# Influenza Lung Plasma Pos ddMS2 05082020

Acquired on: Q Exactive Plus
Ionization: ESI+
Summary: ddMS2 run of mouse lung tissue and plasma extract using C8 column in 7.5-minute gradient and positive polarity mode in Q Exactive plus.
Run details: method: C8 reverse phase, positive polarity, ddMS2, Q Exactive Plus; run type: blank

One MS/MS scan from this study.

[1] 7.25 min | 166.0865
    83.931[75]
    108.045[87] C6H6NO+
    114.971[168]
    120.081[1000] C8H10N+
    124.087[69]
    137.987[102]
    138.055[86] C7H8NO2+
    142.967[576]
    148.019[76]
    166.087[177] C9H12NO2+ (precursor)
Result: C9H12NO2+; most likely C9H11NO2 as [M+H]+. No structure assigned.
